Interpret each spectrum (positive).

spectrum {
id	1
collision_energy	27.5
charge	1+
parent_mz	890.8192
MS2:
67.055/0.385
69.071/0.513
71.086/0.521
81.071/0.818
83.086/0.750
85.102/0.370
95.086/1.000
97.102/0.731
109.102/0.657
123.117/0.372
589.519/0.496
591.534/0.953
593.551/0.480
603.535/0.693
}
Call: Level 3: TG 53:2 | C56H104O6 | [M+NH4]+. Sum composition; the individual chains are not resolved. Observed at 22.7 min.
Peaks: 67.055 C5H7+ | 69.071 C5H9+ | 71.086 C5H11+ | 81.071 C6H9+ | 83.086 C6H11+ | 85.102 C6H13+ | 95.086 C7H11+ | 97.102 C7H13+ | 109.102 C8H13+

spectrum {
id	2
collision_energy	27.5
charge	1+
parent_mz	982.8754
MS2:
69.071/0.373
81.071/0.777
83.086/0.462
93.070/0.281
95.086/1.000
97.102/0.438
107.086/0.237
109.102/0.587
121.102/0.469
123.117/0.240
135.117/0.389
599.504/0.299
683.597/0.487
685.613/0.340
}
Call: Ion formula probably C63H116NO6+. Observed at 22.8 min.
Peaks: 69.071 C5H9+ | 81.071 C6H9+ | 83.086 C6H11+ | 93.070 C7H9+ | 95.086 C7H11+ | 97.102 C7H13+ | 107.086 C8H11+ | 109.102 C8H13+ | 599.504 C39H67O4+

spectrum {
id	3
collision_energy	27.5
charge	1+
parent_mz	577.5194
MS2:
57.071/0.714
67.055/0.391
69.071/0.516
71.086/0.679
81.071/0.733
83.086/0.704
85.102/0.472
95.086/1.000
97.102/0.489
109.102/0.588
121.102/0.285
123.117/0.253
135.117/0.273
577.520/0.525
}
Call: Composition C37H69O4+; not identified further. (p = 1.00). Observed at 22.8 min.
Peaks: 57.071 C4H9+ | 67.055 C5H7+ | 69.071 C5H9+ | 71.086 C5H11+ | 81.071 C6H9+ | 83.086 C6H11+ | 85.102 C6H13+ | 95.086 C7H11+ | 97.102 C7H13+ | 109.102 C8H13+ | 577.520 C37H69O4+ (precursor)

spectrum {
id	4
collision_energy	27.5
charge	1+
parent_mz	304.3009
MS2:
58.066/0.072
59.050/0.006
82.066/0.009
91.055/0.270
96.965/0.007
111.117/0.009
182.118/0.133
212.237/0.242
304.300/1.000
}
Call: Benzododecinium, CCCCCCCCCCCC[N+](C)(C)Cc1ccccc1 or a close isomer (C21H38N, [M]+). Class: Benzene and substituted derivatives. (p = 0.99). Observed at 22.8 min.
Peaks: 58.066 C3H8N+ | 91.055 C7H7+ | 212.237 C14H30N+ loss of C7H8 | 304.300 C21H38N+ (precursor)
Ranked candidates for C21H38N [M]+: Benzododecinium, CCCCCCCCCCCC[N+](C)(C)Cc1ccccc1 0.99 | other 0.01

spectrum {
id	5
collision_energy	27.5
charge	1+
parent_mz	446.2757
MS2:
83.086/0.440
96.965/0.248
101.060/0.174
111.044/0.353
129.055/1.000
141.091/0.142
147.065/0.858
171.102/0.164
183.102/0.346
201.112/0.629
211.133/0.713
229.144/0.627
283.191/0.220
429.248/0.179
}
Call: Ion C22H40NO8+, likely [M+NH4]+ of C22H36O8; structure open. (p = 0.92). Observed at 22.8 min.
Peaks: 83.086 C6H11+ | 101.060 C5H9O2+ | 111.044 C6H7O2+ | 129.055 C6H9O3+ | 141.091 C8H13O2+ | 147.065 C6H11O4+ | 171.102 C9H15O3+ | 183.102 C10H15O3+ | 201.112 C10H17O4+ | 211.133 C12H19O3+ | 229.144 C12H21O4+ | 283.191 C16H27O4+
Ranked candidates for C22H36O8 [M+NH4]+: O=C1CCCCC(=O)OCCCCOC(=O)CCCCC(=O)OCCCCCCO1 (in silico) 0.09 | CC1(C)COC(=O)CCCCC(=O)OCC(C)(C)COC(=O)CCCCC(=O)OC1 0.04 | O=C1CCCCCCC(=O)OCCCCOC(=O)CCCCC(=O)OCCCCO1 (in silico) 0.03 | other 0.84

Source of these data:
Sample origin: Homo sapiens
Acquired on: Thermo Q Exactive Orbitrap
Sample metadata: material: adipose tissue; extract: hexane phase (neutral lipids); clinical group: healthy; sample source: Abdominal WAT; chromatography: Reversed phase; Thermo Accucore C18 (150 x 2.1mm,2.6um); extraction phase: HEX
Title: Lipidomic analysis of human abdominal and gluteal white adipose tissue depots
